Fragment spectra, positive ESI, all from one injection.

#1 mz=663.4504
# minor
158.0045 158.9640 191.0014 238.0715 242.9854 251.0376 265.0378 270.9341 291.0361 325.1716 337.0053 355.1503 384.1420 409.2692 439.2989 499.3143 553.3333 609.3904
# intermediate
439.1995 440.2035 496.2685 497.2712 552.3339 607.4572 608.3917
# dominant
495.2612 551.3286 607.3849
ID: Ion formula C42H64O4P+; adduct and structure open. RT = 10.8 min.
Annotated peaks: 607.3849 C38H56O4P+ loss of C4H8; 551.3286 C34H48O4P+; 495.2612 C30H40O4P+; 439.1995 C26H32O4P+

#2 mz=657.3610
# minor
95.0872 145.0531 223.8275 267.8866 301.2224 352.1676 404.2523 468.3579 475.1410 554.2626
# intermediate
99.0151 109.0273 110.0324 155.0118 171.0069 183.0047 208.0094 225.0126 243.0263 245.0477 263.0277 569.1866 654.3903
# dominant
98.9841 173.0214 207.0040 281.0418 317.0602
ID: Unassigned. RT = 7.0 min

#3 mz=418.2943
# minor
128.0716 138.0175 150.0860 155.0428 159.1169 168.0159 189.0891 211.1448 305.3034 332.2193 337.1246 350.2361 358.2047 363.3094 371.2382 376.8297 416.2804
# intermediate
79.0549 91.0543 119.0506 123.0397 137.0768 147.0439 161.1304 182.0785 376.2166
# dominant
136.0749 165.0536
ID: Level 3: C25H39NO4 | [M+H]+ | FA 16:1 amide of tyrosine or isomer. RT = 7.0 min.
Annotated peaks: 165.0536 C9H9O3+; 147.0439 C9H7O2+; 136.0749 C8H10NO+; 91.0543 C7H7+

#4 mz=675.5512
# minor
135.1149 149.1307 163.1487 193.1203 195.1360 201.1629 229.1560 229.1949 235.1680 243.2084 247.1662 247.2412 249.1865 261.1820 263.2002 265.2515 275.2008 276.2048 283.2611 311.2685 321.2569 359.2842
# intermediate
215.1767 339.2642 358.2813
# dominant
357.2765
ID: Ion formula C42H75O6+; adduct and structure open. RT = 9.6 min.
Annotated peaks: 357.2765 C24H37O2+; 339.2642 C24H35O+; 321.2569 C24H33+; 283.2611 C18H35O2+; 275.2008 C18H27O2+; 265.2515 C18H33O+; 261.1820 C17H25O2+; 247.2412 C18H31+; 247.1662 C16H23O2+; 235.1680 C15H23O2+; 229.1949 C17H25+; 215.1767 C16H23+; 195.1360 C12H19O2+; 193.1203 C12H17O2+; 163.1487 C12H19+; 149.1307 C11H17+; 135.1149 C10H15+

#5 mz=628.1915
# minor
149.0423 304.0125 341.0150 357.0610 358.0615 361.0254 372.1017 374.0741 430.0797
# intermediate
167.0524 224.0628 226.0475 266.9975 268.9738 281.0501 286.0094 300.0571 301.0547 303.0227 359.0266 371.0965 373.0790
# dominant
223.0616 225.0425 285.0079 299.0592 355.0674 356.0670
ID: Level 4: C27H34NO16+. RT = 8.8 min.
Annotated peaks: 430.0797 C13H20NO15+; 371.0965 C16H19O10+; 358.0615 C10H16NO13+; 357.0610 C18H13O8+; 356.0670 C7H18NO15+; 304.0125 C6H10NO13+; 301.0547 C12H13O9+; 300.0571 C8H14NO11+; 299.0592 C9H15O11+; 285.0079 C7H9O12+; 281.0501 C9H13O10+; 268.9738 C6H5O12+; 266.9975 C7H7O11+; 149.0423 C5H9O5+

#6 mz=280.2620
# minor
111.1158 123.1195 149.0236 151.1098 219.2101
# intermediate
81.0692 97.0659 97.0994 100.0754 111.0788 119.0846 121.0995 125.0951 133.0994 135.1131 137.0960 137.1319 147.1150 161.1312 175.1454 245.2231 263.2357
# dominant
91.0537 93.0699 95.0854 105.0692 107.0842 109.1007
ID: Ion formula C18H34NO+; adduct and structure open. RT = 7.4 min.
Annotated peaks: 263.2357 C18H31O+ loss of NH3; 245.2231 C18H29+ loss of H2O + NH3; 219.2101 C16H27+ loss of C2H7NO; 151.1098 C10H15O+; 147.1150 C11H15+; 137.1319 C10H17+; 137.0960 C9H13O+; 133.0994 C10H13+; 125.0951 C8H13O+; 121.0995 C9H13+; 119.0846 C9H11+; 111.1158 C8H15+; 111.0788 C7H11O+; 109.1007 C8H13+; 107.0842 C8H11+; 105.0692 C8H9+; 100.0754 C5H10NO+; 97.0994 C7H13+; 95.0854 C7H11+; 93.0699 C7H9+; 91.0537 C7H7+; 81.0692 C6H9+

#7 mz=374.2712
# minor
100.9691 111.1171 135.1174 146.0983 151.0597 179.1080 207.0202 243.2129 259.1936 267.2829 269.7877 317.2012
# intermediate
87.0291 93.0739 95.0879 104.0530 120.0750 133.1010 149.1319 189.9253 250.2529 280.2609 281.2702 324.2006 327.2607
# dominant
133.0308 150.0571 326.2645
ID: Level 3: C20H39NO3S | [M+H]+ | CCCCCCCCCCCCCCC(=O)NC(CCSC)C(=O)O or isomer Branching and double-bond position are not determined by this spectrum. RT = 7.5 min.
Annotated peaks: 326.2645 C19H36NO3+ loss of CH4S; 280.2609 C18H34NO+ loss of C2H6O2S; 250.2529 C17H32N+; 150.0571 C5H12NO2S+; 133.0308 C5H9O2S+; 104.0530 C4H10NS+

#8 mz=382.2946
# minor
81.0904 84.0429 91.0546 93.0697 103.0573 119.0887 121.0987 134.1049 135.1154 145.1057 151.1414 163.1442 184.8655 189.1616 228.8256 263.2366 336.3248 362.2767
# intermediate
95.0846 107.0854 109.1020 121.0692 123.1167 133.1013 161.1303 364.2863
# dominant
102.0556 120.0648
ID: Tentative: FA 18:2 amide of threonine (C22H39NO4, [M+H]+). RT = 7.0 min.
Annotated peaks: 263.2366 C18H31O+; 189.1616 C14H21+; 161.1303 C12H17+; 135.1154 C10H15+; 133.1013 C10H13+; 123.1167 C9H15+; 120.0648 C4H10NO3+; 109.1020 C8H13+; 107.0854 C8H11+; 102.0556 C4H8NO2+; 95.0846 C7H11+; 93.0697 C7H9+; 91.0546 C7H7+; 84.0429 C4H6NO+

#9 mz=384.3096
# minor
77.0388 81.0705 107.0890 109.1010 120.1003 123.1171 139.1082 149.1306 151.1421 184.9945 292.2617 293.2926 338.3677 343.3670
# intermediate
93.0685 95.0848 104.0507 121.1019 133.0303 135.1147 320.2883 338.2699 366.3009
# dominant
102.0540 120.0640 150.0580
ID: Ion formula C22H42NO4+; adduct and structure open. RT = 7.5 min.
Annotated peaks: 366.3009 C22H40NO3+ loss of H2O; 338.2699 C20H36NO3+ loss of C2H6O; 292.2617 C19H34NO+ loss of C3H8O3; 149.1306 C11H17+; 135.1147 C10H15+; 123.1171 C9H15+; 121.1019 C9H13+; 120.1003 C5H14NO2+; 120.0640 C4H10NO3+; 109.1010 C8H13+; 102.0540 C4H8NO2+; 95.0848 C7H11+; 93.0685 C7H9+

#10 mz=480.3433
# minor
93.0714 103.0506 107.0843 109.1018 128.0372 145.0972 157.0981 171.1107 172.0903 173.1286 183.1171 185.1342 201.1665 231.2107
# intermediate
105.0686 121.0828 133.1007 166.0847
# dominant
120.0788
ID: Ion formula C31H46NO3+; adduct and structure open. Class: Carboxylic acids and derivatives. RT = 8.3 min.
Annotated peaks: 166.0847 C9H12NO2+; 133.1007 C10H13+; 120.0788 C8H10N+; 107.0843 C8H11+; 105.0686 C8H9+

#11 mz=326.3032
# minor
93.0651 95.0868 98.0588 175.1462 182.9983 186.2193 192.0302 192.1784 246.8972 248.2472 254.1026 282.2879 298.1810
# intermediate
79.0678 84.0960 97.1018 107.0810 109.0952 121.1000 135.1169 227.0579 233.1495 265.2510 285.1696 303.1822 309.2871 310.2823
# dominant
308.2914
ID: Ion formula C20H40NO2+; adduct and structure open. RT = 7.6 min.
Annotated peaks: 308.2914 C20H38NO+ loss of H2O; 265.2510 C18H33O+ loss of C2H7NO; 186.2193 C12H28N+; 175.1462 C13H19+; 135.1169 C10H15+; 121.1000 C9H13+; 98.0588 C5H8NO+; 97.1018 C7H13+

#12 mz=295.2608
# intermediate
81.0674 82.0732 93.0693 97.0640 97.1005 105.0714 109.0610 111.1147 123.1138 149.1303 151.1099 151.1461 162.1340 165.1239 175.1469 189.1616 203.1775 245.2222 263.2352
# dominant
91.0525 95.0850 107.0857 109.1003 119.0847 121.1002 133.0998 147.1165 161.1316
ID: Ion formula C19H35O2+; adduct and structure open. RT = 8.8 min.
Annotated peaks: 263.2352 C18H31O+ loss of CH4O; 161.1316 C12H17+; 151.1461 C11H19+; 151.1099 C10H15O+; 149.1303 C11H17+; 147.1165 C11H15+; 133.0998 C10H13+; 121.1002 C9H13+; 119.0847 C9H11+; 109.1003 C8H13+; 107.0857 C8H11+; 97.1005 C7H13+; 97.0640 C6H9O+; 95.0850 C7H11+; 93.0693 C7H9+; 91.0525 C7H7+

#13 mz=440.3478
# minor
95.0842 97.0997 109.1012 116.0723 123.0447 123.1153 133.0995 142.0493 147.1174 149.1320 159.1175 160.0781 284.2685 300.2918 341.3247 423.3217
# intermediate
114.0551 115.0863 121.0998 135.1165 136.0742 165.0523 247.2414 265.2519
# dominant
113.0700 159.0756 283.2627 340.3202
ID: Ion C24H46N3O4+, likely [M+H]+ of C24H45N3O4; structure open. Class: Carboxylic acids and derivatives. RT = 7.0 min.
Annotated peaks: 423.3217 C24H43N2O4+ loss of NH3; 340.3202 C21H42NO2+; 283.2627 C18H35O2+; 265.2519 C18H33O+; 247.2414 C18H31+; 159.0756 C6H11N2O3+; 149.1320 C11H17+; 147.1174 C11H15+; 142.0493 C6H8NO3+; 136.0742 C8H10NO+; 135.1165 C10H15+; 133.0995 C10H13+; 123.1153 C9H15+; 123.0447 C7H7O2+; 121.0998 C9H13+; 115.0863 C5H11N2O+; 114.0551 C5H8NO2+; 113.0700 C5H9N2O+; 109.1012 C8H13+; 97.0997 C7H13+; 95.0842 C7H11+

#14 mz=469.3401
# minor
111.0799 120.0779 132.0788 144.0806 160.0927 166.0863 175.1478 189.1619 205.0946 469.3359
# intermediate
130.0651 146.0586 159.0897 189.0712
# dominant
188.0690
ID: Ion formula C29H45N2O3+; adduct and structure open. RT = 8.1 min.
Annotated peaks: 469.3359 C29H45N2O3+ (precursor); 205.0946 C11H13N2O2+; 189.1619 C14H21+; 188.0690 C11H10NO2+; 166.0863 C9H12NO2+; 159.0897 C10H11N2+; 146.0586 C9H8NO+; 144.0806 C10H10N+; 130.0651 C9H8N+

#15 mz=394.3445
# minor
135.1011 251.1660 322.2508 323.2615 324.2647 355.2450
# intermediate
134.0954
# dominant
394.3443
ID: [M+H]+ of DODPA (C28H43N); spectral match. CC(C)(C)CC(C)(C)c1ccc(Nc2ccc(C(C)(C)CC(C)(C)C)cc2)cc1. RT = 9.7 min.
Annotated peaks: 394.3443 C28H44N+ (precursor); 322.2508 C23H32N+ loss of C5H12; 134.0954 C9H12N+

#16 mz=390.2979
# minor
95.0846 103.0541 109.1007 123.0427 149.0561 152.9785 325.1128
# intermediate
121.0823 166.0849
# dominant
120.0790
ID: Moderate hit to Phe-C15:0, C(CCCCCCCCC)CCCCC(=O)NC(Cc1ccccc1)C(=O)O; C24H39NO3 as [M+H]+. The formula is firmer than the structure. Branching and double-bond position are not determined by this spectrum. RT = 7.8 min.
Annotated peaks: 166.0849 C9H12NO2+; 120.0790 C8H10N+; 109.1007 C8H13+; 103.0541 C8H7+; 95.0846 C7H11+

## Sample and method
Sample origin: Mus musculus
Mass spectrometer: impact
Study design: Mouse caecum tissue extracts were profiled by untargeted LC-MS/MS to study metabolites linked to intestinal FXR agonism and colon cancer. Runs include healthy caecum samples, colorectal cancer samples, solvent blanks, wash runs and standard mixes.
Sample metadata: extract: methanol-water (1:1); method: C18 RP-UHPLC, Bruker Maxis Impact, positive ESI; material: caecum tissue; health: healthy
Project: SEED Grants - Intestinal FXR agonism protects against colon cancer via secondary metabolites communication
